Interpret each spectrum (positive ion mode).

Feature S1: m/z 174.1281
strong (>30%): 58.0661 [C3H8N+] 156.1384 159.1043 [C11H13N+•] 174.1278 [C12H16N+ precursor]
medium (5-30%): 85.0655 98.0970 [C6H12N+ (loss of C6H4)] 110.0969 [C7H12N+ (loss of C5H4)] 114.0917 128.1072 138.0915 144.0809 [C10H10N+ (loss of C2H6)] 145.0886 146.1176 156.1022 158.0965 [C11H12N+ (loss of CH4)]
weak (<5%): 70.0660 [C4H8N+] 74.0608 116.1073
Interpretation: The ion is C12H16N+. Another ion of the same compound would help confirm this. RT 107 s. CE 40.

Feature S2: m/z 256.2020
strong (>30%): 58.0661 [C3H8N+] 256.2022 [C13H26N3O2+ precursor]
medium (5-30%): 56.0504 [C3H6N+] 72.0817 [C4H10N+] 83.0499 [C5H7O+] 84.0815 [C5H10N+] 85.0767 [C4H9N2+] 86.0971 [C5H12N+] 96.0450 [C5H6NO+] 99.0923 [C5H11N2+] 102.0919 [C5H12NO+] 112.0761 [C6H10NO+] 138.0916 [C8H12NO+] 153.1023 [C8H13N2O+] 154.1228 [C9H16NO+] 195.1493 [C11H19N2O+ (loss of C2H7NO)] 196.1437 238.1917
Interpretation: Best formula C13H25N3O2 as [M+H]+; not identified further. RT 141 s. CE 40.

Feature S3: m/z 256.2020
strong (>30%): 256.2021 [C13H26N3O2+ precursor]
medium (5-30%): 56.0505 [C3H6N+] 58.0661 [C3H8N+] 72.0818 [C4H10N+] 83.0499 [C5H7O+] 84.0815 [C5H10N+] 85.0767 [C4H9N2+] 86.0971 [C5H12N+] 96.0451 [C5H6NO+] 99.0923 [C5H11N2+] 102.0919 [C5H12NO+] 112.0762 [C6H10NO+] 138.0915 [C8H12NO+] 153.1023 [C8H13N2O+] 154.1227 [C9H16NO+] 195.1492 196.1434 238.1918 [C13H24N3O+ (loss of H2O)]
Interpretation: Best formula C13H25N3O2 as [M+H]+; not identified further. RT 275 s. CE 40.

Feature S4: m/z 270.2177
strong (>30%): 113.1078 [C6H13N2+] 270.2184 [C14H28N3O2+ precursor]
medium (5-30%): 56.0505 [C3H6N+] 58.0661 [C3H8N+] 72.0817 [C4H10N+] 83.0499 [C5H7O+] 96.0450 [C5H6NO+] 97.0654 [C6H9O+] 98.0971 [C6H12N+] 110.0606 [C6H8NO+] 116.1073 [C6H14NO+] 138.0917 [C8H12NO+] 153.1023 [C8H13N2O+] 167.1180 [C9H15N2O+] 195.1496 [C11H19N2O+ (loss of C3H9NO)] 209.1651 [C12H21N2O+ (loss of C2H7NO)] 210.1599 252.2071
Interpretation: Best formula C14H27N3O2 as [M+H]+; not identified further. RT 312 s. CE 40.

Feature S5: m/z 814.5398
strong (>30%): 86.0972 [C5H12N+] 184.0736 [C5H15NO4P+] 673.5200
medium (5-30%): 60.0818 [C3H10N+] 67.0552 [C5H7+] 79.0550 [C6H7+] 81.0707 [C6H9+] 91.0549 [C7H7+] 93.0706 [C7H9+] 95.0862 [C7H11+] 105.0705 [C8H9+] 107.0861 [C8H11+] 117.0703 [C9H9+] 119.0860 [C9H11+] 121.1016 [C9H13+] 125.0002 [C2H6O4P+] 131.0858 [C10H11+]
weak (<5%): 98.9848 [H4O4P+]
Interpretation: The ion is C47H77NO8P+. Class: Glycerophospholipids. RT 335 s. CE 40.

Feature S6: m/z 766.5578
strong (>30%): 577.5193
medium (5-30%): 55.0553 [C4H7+] 57.0709 [C4H9+] 67.0552 [C5H7+] 69.0708 [C5H9+] 71.0864 [C5H11+] 79.0549 [C6H7+] 81.0707 [C6H9+] 83.0863 [C6H11+] 85.1020 [C6H13+] 86.0973 91.0549 [C7H7+] 93.0707 [C7H9+] 95.0862 [C7H11+] 97.1019 [C7H13+] 109.1016 [C8H13+] 184.0735 625.5124
Interpretation: Level 3: PG 34:1 | C40H77O10P | [M+NH4]+. Sum composition; the individual chains are not resolved. RT 394 s. CE 40.

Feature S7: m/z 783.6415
strong (>30%): 184.0736 [C5H15NO4P+]
medium (5-30%): 60.0818 [C3H10N+] 86.0972 [C5H12N+] 125.0002 [C2H6O4P+]
weak (<5%): 71.0739 98.9848 [H4O4P+] 104.1076 185.0769
Interpretation: SM 40:3;O2, C45H87N2O6P, [M+H]+; sphingomyelin by its class-specific fragments. Only the total of carbons and double bonds is known. RT 494 s. CE 40.

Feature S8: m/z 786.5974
strong (>30%): 86.0972 [C5H12N+] 184.0735 [C5H15NO4P+]
medium (5-30%): 60.0818 [C3H10N+] 125.0002 [C2H6O4P+]
weak (<5%): 71.0738 98.9848 104.1076
Interpretation: The ion is C44H85NO8P+. RT 520 s. CE 40.

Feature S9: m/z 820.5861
strong (>30%): 679.5667
medium (5-30%): 57.0709 [C4H9+] 67.0551 [C5H7+] 69.0708 [C5H9+] 71.0864 [C5H11+] 79.0550 [C6H7+] 81.0706 [C6H9+] 85.1020 [C6H13+] 91.0549 [C7H7+] 93.0705 [C7H9+] 95.0862 [C7H11+] 105.0704 [C8H9+] 117.0703 [C9H9+] 119.0859 [C9H11+] 131.0857 [C10H11+]
weak (<5%): 109.1017 [C8H13+] 184.0732 369.3369 [C23H45O3+]
Interpretation: Level 3: PE 42:6 | C47H82NO8P | [M+H]+. Only the total of carbons and double bonds is known. RT 647 s. CE 40.

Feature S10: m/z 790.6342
strong (>30%): 86.0971 [C5H12N+] 184.0735 [C5H15NO4P+]
medium (5-30%): 60.0818 [C3H10N+] 125.0001 [C2H6O4P+] 185.0769 186.0778
weak (<5%): 71.0738 87.1004 98.9847 [H4O4P+] 104.1076
Interpretation: The ion is C44H89NO8P+. Class: Glycerophospholipids. RT 792 s. CE 40.

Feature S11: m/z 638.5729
strong (>30%): 57.0709 [C4H9+] 67.0551 [C5H7+] 81.0707 [C6H9+] 95.0862 [C7H11+] 283.2633 311.2944 337.2740 341.3049 603.5358 [C39H71O4+ (loss of H2O + NH3)]
medium (5-30%): 55.0553 [C4H7+] 69.0708 [C5H9+] 71.0864 [C5H11+] 79.0552 [C6H7+] 83.0863 [C6H11+] 85.1018 [C6H13+] 93.0706 [C7H9+] 97.1017 [C7H13+] 109.1016 [C8H13+]
Interpretation: DG 18:0_18:2, C39H72O5, [M+NH4]+; diacylglycerol by its class-specific fragments. RT 803 s. CE 40.

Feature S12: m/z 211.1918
strong (>30%): 58.0661 [C3H8N+] 70.0660 [C4H8N+] 84.0815 [C5H10N+] 110.0969 [C7H12N+] 111.0809 124.1124 [C8H14N+ (loss of C3H9N3)] 125.0964 150.1278 [C10H16N+ (loss of CH7N3)] 154.1227 168.1384 193.1700 211.1954 [C11H23N4+ precursor]
medium (5-30%): 56.0505 [C3H6N+] 108.0813 [C7H10N+] 125.1075 [C7H13N2+ (loss of C4H10N2)] 140.1071 142.1228 194.1534
Interpretation: The ion is C11H23N4+. Another ion of the same compound would help confirm this. RT 1140 s. CE 40.

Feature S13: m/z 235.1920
strong (>30%): 134.0967 235.1920 [C13H23N4+ precursor]
medium (5-30%): 58.0661 [C3H8N+] 70.0660 [C4H8N+] 94.0658 [C6H8N+] 120.0812 121.0766 [C7H9N2+] 122.0969 123.0921 [C7H11N2+] 135.0920 149.1075 [C9H13N2+ (loss of C4H10N2)] 151.1232 [C9H15N2+ (loss of C4H8N2)] 163.1229 164.1185 [C9H14N3+ (loss of C4H9N)] 175.1223 178.1341 [C10H16N3+ (loss of C3H7N)] 192.1511 [C11H18N3+ (loss of C2H5N)] 206.1671 [C12H20N3+ (loss of CH3N)]
Interpretation: The ion is C13H23N4+. Another ion of the same compound would help confirm this. RT 1144 s. CE 40.

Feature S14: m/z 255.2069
strong (>30%): 70.0660 [C4H8N+] 71.0501 [C4H7O+] 85.0768 [C4H9N2+] 135.0919 177.1388 [C11H17N2+ (loss of C3H10O2)] 195.1491
medium (5-30%): 56.0505 [C3H6N+] 58.0662 [C3H8N+] 72.0816 [C4H10N+] 84.0815 [C5H10N+] 108.0812 [C7H10N+] 110.0969 [C7H12N+] 123.0920 [C7H11N2+] 138.0916 [C8H12NO+] 152.1188 165.1387 [C10H17N2+ (loss of C4H10O2)] 181.1452 220.1814
Interpretation: The ion is C14H27N2O2+. Another ion of the same compound would help confirm this. RT 1164 s. CE 40.

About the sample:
Organism or sample type: Mus musculus
Acquired on: Thermo Q Exactive Plus Orbitrap
Sample metadata: material: heart; time: 8 weeks post-surgery; genotype: Fgf21 floxed control (wild type); method: positive ion mode, reversed phase C18; treatment: transverse aortic constriction
Study: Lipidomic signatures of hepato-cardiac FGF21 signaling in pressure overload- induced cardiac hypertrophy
